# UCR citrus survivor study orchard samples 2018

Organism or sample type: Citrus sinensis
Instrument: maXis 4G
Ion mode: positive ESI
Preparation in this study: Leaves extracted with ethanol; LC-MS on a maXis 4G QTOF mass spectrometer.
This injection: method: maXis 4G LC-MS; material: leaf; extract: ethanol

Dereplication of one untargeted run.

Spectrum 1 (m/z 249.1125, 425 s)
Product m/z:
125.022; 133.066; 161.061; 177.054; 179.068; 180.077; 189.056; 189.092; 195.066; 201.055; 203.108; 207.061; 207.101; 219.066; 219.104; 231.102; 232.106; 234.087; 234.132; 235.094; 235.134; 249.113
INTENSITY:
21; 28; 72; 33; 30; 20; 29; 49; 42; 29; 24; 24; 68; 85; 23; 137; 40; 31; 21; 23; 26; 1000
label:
-; -; -; C10H9O3+ loss of C4H8O; -; -; C11H9O3+ loss of C3H8O; C12H13O2+ loss of C2H4O2; C10H11O4+ loss of C4H6; C12H9O3+ loss of C2H8O; C13H15O2+ loss of CH2O2; -; C12H15O3+ loss of C2H2O; C12H11O4+ loss of C2H6; -; C14H15O3+ loss of H2O; -; -; -; -; -; precursor
Best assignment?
Likely formula C14H16O4 ([M+H]+, ion C14H17O4+). Confidence 0.96.

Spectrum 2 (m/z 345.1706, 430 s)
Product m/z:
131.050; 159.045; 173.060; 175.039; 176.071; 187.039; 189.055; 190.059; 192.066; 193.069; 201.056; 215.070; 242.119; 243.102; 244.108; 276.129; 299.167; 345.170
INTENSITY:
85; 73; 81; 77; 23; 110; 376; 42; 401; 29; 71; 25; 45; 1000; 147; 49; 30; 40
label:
-; C10H7O2+; C11H9O2+; C10H7O3+; -; C11H7O3+; C11H9O3+; -; -; -; C12H9O3+; -; -; C15H15O3+; -; -; -; precursor
Annotation?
Likely formula C20H24O5 ([M+H]+, ion C20H25O5+). Confidence 0.94.
Ranked candidates for C20H24O5 [M+H]+: 0.07 C=C(C)C(COC(=O)CC(C)C)c1c(OC)ccc2ccc(=O)oc12; 0.05 COc1ccc2ccc(=O)oc2c1CC=C(C)COC(=O)CC(C)C; 0.88 something else

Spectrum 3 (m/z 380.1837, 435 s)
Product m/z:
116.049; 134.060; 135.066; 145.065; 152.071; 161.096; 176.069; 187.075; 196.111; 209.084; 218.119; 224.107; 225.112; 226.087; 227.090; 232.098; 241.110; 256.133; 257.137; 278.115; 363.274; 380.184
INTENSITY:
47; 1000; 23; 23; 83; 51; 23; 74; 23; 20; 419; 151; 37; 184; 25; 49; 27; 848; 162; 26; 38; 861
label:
C8H6N+; C8H8NO+; -; -; C8H10NO2+; C11H13O+; -; C12H11O2+; -; -; C13H16NO2+; C15H14NO+; -; C14H12NO2+; -; -; -; C16H18NO2+; -; -; -; precursor
Annotation?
Likely formula C21H27NO4 ([M+Na]+, ion C21H27NNaO4+). Confidence 0.92.
Ranked candidates for C21H27NO4 [M+Na]+: 0.09 C=C(C)C(Cc1c(OC)c2ccccc2n(C)c1=O)OC(=O)CC(C)C (in silico); 0.08 CCCCC(=O)OC1C=CC23CCN(C)c4ccc(OC)c(c42)OC3C1; 0.83 something else

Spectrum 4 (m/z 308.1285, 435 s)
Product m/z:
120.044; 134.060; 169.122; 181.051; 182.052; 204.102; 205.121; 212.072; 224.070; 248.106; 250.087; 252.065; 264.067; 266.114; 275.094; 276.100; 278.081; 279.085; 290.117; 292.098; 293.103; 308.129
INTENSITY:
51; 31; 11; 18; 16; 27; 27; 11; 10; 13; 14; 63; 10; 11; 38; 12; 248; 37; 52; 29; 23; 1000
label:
C7H6NO+; C8H8NO+; -; -; -; C12H14NO2+; -; C13H10NO2+ loss of C6H8O; -; -; C16H12NO2+ loss of C3H6O; C15H10NO3+ loss of C4H8; -; -; C18H13NO2+•; -; C17H12NO3+ loss of C2H6; -; C19H16NO2+ loss of H2O; C18H14NO3+ loss of CH4; -; precursor
Identity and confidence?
Likely formula C19H17NO3 ([M+H]+, ion C19H18NO3+). Likely class: Quinolines and derivatives. Confidence 0.94.
Ranked candidates for C19H17NO3 [M+H]+: 0.24 Noracronycine, Cn1c2ccccc2c(=O)c2c(O)cc3c(c21)C=CC(C)(C)O3; 0.14 Rutacridone, C=C(C)C1Cc2c(cc(O)c3c(=O)c4ccccc4n(C)c23)O1; 0.62 something else

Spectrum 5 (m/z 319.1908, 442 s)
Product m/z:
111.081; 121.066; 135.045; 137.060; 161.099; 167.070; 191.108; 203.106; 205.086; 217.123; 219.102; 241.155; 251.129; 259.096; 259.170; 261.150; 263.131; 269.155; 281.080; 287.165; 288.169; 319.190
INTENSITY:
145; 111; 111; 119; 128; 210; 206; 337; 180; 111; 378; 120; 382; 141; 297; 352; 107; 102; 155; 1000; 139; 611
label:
C7H11O+; C8H9O+; C8H7O2+; C8H9O2+; -; C9H11O3+; C12H15O2+; -; C12H13O3+; C14H17O2+; C13H15O3+; -; C14H19O4+ loss of C5H8; -; C17H23O2+ loss of C2H4O2; C16H21O3+ loss of C3H6O; -; C18H21O2+ loss of CH6O2; -; C18H23O3+ loss of CH4O; -; precursor
Annotation?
Likely formula C19H26O4 ([M+H]+, ion C19H27O4+). Confidence 0.92.

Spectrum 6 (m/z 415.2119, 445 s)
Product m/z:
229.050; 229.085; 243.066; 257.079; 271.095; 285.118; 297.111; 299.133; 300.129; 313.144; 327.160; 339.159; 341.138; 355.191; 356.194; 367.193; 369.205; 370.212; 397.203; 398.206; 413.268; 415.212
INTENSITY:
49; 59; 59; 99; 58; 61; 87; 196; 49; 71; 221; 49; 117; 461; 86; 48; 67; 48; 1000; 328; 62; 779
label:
C13H9O4+; -; -; -; -; -; -; -; -; C19H21O4+; C20H23O4+ loss of C4H8O2; C21H23O4+ loss of C3H8O2; C20H21O5+ loss of C4H10O; C22H27O4+ loss of C2H4O2; -; -; -; -; C24H29O5+ loss of H2O; -; -; precursor
Identity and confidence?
Likely formula C24H30O6 ([M+H]+, ion C24H31O6+). Confidence 0.96.

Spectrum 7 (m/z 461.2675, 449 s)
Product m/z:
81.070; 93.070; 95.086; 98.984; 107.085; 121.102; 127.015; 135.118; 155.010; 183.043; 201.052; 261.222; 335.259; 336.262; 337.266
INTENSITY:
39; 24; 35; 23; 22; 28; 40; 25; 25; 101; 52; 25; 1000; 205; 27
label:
-; -; -; -; -; -; C2H8O4P+; -; -; C5H12O5P+; C5H14O6P+; -; C21H35O3+; -; -
Identity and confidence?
Likely formula C23H41O7P ([M+H]+, ion C23H42O7P+). Likely class: Glycerophospholipids. Confidence 1.00.
Ranked candidates for C23H41O7P [M+H]+: 0.44 CCC=CCC=CCC=CCCCCCCCC(=O)OCC(O)COP(=O)(O)OCC; 0.04 CCC=CCC=CCC=CCCCCCCCC(=O)OC(CO)COP(=O)(O)OCC (in silico); 0.52 something else

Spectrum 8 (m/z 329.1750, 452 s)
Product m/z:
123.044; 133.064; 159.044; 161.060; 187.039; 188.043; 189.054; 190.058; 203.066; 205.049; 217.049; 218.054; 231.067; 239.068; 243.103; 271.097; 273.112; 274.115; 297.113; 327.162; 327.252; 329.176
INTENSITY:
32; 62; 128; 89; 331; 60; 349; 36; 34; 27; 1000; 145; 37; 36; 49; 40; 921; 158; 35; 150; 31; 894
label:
-; C9H9O+; C10H7O2+; C10H9O2+; C11H7O3+; -; C11H9O3+; -; -; -; C12H9O4+; -; -; -; -; -; C16H17O4+ loss of C4H8; -; -; -; -; precursor
Annotation?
Likely formula C20H24O4 ([M+H]+, ion C20H25O4+). Confidence 0.98.
